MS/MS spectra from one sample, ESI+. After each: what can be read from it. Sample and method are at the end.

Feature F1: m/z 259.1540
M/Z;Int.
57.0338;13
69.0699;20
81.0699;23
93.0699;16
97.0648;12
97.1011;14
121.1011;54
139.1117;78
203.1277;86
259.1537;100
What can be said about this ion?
Tentative composition C13H23O5+. tR 3.8 min.
Annotated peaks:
- 57.0338: C3H5O+
- 69.0699: C5H9+
- 81.0699: C6H9+
- 93.0699: C7H9+
- 97.0648: C6H9O+
- 97.1011: C7H13+
- 121.1011: C9H13+
- 139.1117: C9H15O+
- 203.1277: C10H19O4+
- 259.1537: precursor

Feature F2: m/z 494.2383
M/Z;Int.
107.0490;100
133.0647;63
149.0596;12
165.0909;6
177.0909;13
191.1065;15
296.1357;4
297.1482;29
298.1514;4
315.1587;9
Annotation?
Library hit: 1,7-bis(4-hydroxyphenyl)-5-[(2R,3R,4S,5S,6R)-3,4,5-trihydroxy-6-(hydroxymethyl)oxan-2-yl]oxyheptan-3-one; C25H32O9; [M+NH4]+; O=C(CCc1ccc(O)cc1)CC(CCc1ccc(O)cc1)OC1OC(CO)C(O)C(O)C1O. No standard was run, so an isomer is possible. tR 3.6 min.
Annotated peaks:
- 107.0490: C7H7O+
- 133.0647: C9H9O+
- 149.0596: C9H9O2+
- 165.0909: C10H13O2+
- 177.0909: C11H13O2+
- 191.1065: C12H15O2+
- 297.1482: C19H21O3+
- 315.1587: C19H23O4+

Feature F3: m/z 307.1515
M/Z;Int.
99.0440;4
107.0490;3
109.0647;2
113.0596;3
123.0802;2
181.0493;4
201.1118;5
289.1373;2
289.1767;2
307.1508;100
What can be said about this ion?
Ion C15H24NaO5+, likely [M+Na]+ of C15H24O5; structure open. tR 3.6 min.
Annotated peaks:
- 99.0440: C5H7O2+
- 107.0490: C7H7O+
- 109.0647: C7H9O+
- 113.0596: C6H9O2+
- 123.0802: C8H11O+
- 181.0493: C9H9O4+
- 201.1118: C10H17O4+
- 307.1508: precursor

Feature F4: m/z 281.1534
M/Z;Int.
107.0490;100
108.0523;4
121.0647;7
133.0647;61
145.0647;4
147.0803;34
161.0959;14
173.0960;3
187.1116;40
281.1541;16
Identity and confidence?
Ion formula C19H21O2+; adduct and structure open. tR 3.6 min.
Annotated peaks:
- 107.0490: C7H7O+
- 121.0647: C8H9O+
- 133.0647: C9H9O+
- 147.0803: C10H11O+
- 161.0959: C11H13O+
- 187.1116: C13H15O+
- 281.1541: precursor

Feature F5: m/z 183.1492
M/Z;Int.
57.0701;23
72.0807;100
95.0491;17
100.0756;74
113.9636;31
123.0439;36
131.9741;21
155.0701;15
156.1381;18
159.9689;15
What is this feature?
Ion formula C10H19N2O+; adduct and structure open. tR 3.5 min.
Annotated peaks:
- 57.0701: C4H9+
- 72.0807: C4H10N+
- 95.0491: C6H7O+
- 100.0756: C5H10NO+
- 156.1381: C9H18NO+

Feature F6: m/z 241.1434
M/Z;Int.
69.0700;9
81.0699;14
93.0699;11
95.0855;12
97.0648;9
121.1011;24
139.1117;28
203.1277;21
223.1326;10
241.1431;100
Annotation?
Ion formula C13H21O4+; adduct and structure open. tR 3.8 min.
Annotated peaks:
- 69.0700: C5H9+
- 81.0699: C6H9+
- 93.0699: C7H9+
- 95.0855: C7H11+
- 97.0648: C6H9O+
- 121.1011: C9H13+
- 139.1117: C9H15O+
- 203.1277: C10H19O4+
- 223.1326: C13H19O3+
- 241.1431: precursor

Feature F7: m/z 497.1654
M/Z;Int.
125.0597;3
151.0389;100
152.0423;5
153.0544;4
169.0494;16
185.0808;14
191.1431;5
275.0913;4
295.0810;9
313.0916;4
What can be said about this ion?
Ion formula C23H29O12+; adduct and structure open. tR 3.7 min.
Annotated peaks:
- 151.0389: C8H7O3+
- 169.0494: C8H9O4+
- 185.0808: C9H13O4+
- 191.1431: C13H19O+
- 295.0810: C14H15O7+
- 313.0916: C14H17O8+

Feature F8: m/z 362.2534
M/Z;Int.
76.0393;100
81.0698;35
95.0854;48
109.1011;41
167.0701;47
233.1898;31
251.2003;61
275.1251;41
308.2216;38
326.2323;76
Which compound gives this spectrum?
Ion C18H36NO6+, likely [M+H]+ of C18H35NO6; structure open. tR 3.6 min.
Annotated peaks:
- 76.0393: C2H6NO2+
- 81.0698: C6H9+
- 95.0854: C7H11+
- 109.1011: C8H13+
- 167.0701: C9H11O3+
- 233.1898: C16H25O+
- 251.2003: C16H27O2+
- 308.2216: C18H30NO3+
- 326.2323: C18H32NO4+
Candidates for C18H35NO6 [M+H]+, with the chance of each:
- O=C(O)CNC(=O)CCCCCCCC(O)C(O)CCCCCCO (in silico) 0.16
- not listed 0.84

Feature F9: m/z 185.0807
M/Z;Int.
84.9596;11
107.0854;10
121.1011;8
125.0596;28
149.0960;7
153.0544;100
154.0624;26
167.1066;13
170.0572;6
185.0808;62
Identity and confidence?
Level 3: C9H12O4 | [M+H]+ | 3,4,5-Trimethoxyphenol or isomer | COc1cc(O)cc(OC)c1OC. tR 3.7 min.
Annotated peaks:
- 125.0596: C7H9O2+
- 153.0544: C8H9O3+
- 154.0624: C8H10O3+•
- 185.0808: precursor

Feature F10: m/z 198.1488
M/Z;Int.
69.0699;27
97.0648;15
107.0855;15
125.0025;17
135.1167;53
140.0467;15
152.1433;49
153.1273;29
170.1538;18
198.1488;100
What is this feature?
Ion formula C11H20NO2+; adduct and structure open. tR 3.8 min.
Annotated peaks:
- 69.0699: C5H9+
- 97.0648: C6H9O+
- 107.0855: C8H11+
- 135.1167: C10H15+
- 152.1433: C10H18N+
- 153.1273: C10H17O+
- 170.1538: C10H20NO+
- 198.1488: precursor

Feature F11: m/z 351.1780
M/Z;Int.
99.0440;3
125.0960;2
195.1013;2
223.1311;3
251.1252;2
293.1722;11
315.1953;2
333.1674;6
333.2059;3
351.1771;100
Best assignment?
Ion C17H28NaO6+, likely [M+Na]+ of C17H28O6; structure open. tR 3.6 min.
Annotated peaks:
- 99.0440: C5H7O2+
- 125.0960: C8H13O+
- 195.1013: C11H15O3+
- 223.1311: C11H20NaO3+
- 251.1252: C12H20NaO4+
- 293.1722: C15H26NaO4+
- 333.1674: C17H26NaO5+
- 351.1771: precursor

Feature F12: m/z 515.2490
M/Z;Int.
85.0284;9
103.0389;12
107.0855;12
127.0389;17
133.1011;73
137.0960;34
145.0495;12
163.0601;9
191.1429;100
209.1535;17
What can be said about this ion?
Level 3: related to the [M+H]+ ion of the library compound, CC1=C(C=CC(C)OC2OC(CO)C(O)C(O)C2OC2OCC(O)(CO)C2O)C(C)(C)CC(=O)C1, with +C (+12.0000 Da). That gives C25H38O11 ([M+H]+). The link is tentative. tR 3.7 min.
Annotated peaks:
- 85.0284: C4H5O2+
- 107.0855: C8H11+
- 133.1011: C10H13+
- 137.0960: C9H13O+
- 145.0495: C6H9O4+
- 191.1429: C13H19O+
- 209.1535: C13H21O2+

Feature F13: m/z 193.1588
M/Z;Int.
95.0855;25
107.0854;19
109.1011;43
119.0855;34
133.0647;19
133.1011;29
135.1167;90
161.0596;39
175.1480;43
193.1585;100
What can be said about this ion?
Ion formula C13H21O+; adduct and structure open. tR 3.5 min.
Annotated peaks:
- 95.0855: C7H11+
- 107.0854: C8H11+
- 109.1011: C8H13+
- 119.0855: C9H11+
- 133.1011: C10H13+
- 135.1167: C10H15+
- 175.1480: C13H19+
- 193.1585: precursor

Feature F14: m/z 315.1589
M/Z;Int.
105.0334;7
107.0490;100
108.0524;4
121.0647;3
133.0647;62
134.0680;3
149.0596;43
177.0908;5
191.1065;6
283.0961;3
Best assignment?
Tentative: Platyphyllonol (C19H22O4, [M+H]+), O=C(CCc1ccc(O)cc1)CC(O)CCc1ccc(O)cc1, or a close isomer. Alternative with the same formula: 1-(3,4-dihydroxyphenyl)-7-(4-hydroxyphenyl)heptan-3-one (O=C(CCCCc1ccc(O)cc1)CCc1ccc(O)c(O)c1). tR 3.6 min.
Annotated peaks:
- 107.0490: C7H7O+
- 121.0647: C8H9O+
- 133.0647: C9H9O+

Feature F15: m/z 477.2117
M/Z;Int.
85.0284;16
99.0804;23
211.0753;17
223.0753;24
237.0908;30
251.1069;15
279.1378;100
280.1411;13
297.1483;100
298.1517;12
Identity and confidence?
Ion C25H33O9+, likely [M+H]+ of C25H32O9; structure open. tR 3.7 min.
Annotated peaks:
- 85.0284: C4H5O2+
- 99.0804: C6H11O+
- 211.0753: C14H11O2+
- 223.0753: C15H11O2+
- 237.0908: C16H13O2+
- 251.1069: C17H15O2+
- 279.1378: C19H19O2+
- 297.1483: C19H21O3+

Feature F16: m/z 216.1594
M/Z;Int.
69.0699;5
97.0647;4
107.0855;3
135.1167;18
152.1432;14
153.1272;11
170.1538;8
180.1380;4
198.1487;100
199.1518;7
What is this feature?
Ion C11H22NO3+, likely [M+H]+ of C11H21NO3; structure open. tR 3.8 min.
Annotated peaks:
- 69.0699: C5H9+
- 97.0647: C6H9O+
- 135.1167: C10H15+
- 152.1432: C10H18N+
- 153.1272: C10H17O+
- 170.1538: C10H20NO+
- 198.1487: C11H20NO2+
Candidates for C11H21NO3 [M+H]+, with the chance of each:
- 11-amino-11-oxoundecanoic acid, NC(=O)CCCCCCCCCC(=O)O (in silico) 0.19
- 11-amino-2-oxoundecanoic acid, NCCCCCCCCCC(=O)C(=O)O 0.03
- not listed 0.78

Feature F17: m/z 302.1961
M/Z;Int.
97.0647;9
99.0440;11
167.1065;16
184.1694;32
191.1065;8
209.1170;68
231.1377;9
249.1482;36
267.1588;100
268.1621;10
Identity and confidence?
Ion formula C15H28NO5+; adduct and structure open. tR 3.5 min.
Annotated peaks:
- 97.0647: C6H9O+
- 99.0440: C5H7O2+
- 167.1065: C10H15O2+
- 184.1694: C11H22NO+
- 191.1065: C12H15O2+
- 209.1170: C12H17O3+
- 231.1377: C15H19O2+
- 249.1482: C15H21O3+
- 267.1588: C15H23O4+

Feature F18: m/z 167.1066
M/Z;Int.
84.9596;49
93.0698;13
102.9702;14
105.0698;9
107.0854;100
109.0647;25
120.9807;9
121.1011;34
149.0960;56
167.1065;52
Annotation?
Ion formula C10H15O2+; adduct and structure open. tR 3.5 min.
Annotated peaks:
- 93.0698: C7H9+
- 105.0698: C8H9+
- 107.0854: C8H11+
- 109.0647: C7H9O+
- 121.1011: C9H13+
- 149.0960: C10H13O+
- 167.1065: precursor

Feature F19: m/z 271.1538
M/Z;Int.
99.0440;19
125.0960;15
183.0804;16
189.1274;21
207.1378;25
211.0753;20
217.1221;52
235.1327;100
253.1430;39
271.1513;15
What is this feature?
Ion formula C14H23O5+; adduct and structure open. tR 3.6 min.
Annotated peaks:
- 99.0440: C5H7O2+
- 125.0960: C8H13O+
- 183.0804: C13H11O+
- 189.1274: C13H17O+
- 207.1378: C13H19O2+
- 217.1221: C14H17O2+
- 235.1327: C14H19O3+
- 253.1430: C14H21O4+
- 271.1513: precursor

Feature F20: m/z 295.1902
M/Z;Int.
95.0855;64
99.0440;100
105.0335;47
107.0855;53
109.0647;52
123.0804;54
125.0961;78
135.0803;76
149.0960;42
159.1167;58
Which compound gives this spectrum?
Ion C17H27O4+, likely [M+H]+ of C17H26O4; structure open. tR 3.6 min.
Annotated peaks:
- 95.0855: C7H11+
- 99.0440: C5H7O2+
- 105.0335: C7H5O+
- 107.0855: C8H11+
- 109.0647: C7H9O+
- 123.0804: C8H11O+
- 125.0961: C8H13O+
- 135.0803: C9H11O+
- 149.0960: C10H13O+
- 159.1167: C12H15+

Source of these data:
Source given for the study: built environment
Acquired on: Q Exactive
Method: C18 positive ESI Q Exactive Plus
Material: plastic surface swab
Surface location: elevator_DoorClose
Setting: research building
Extract: 50% ethanol
Study: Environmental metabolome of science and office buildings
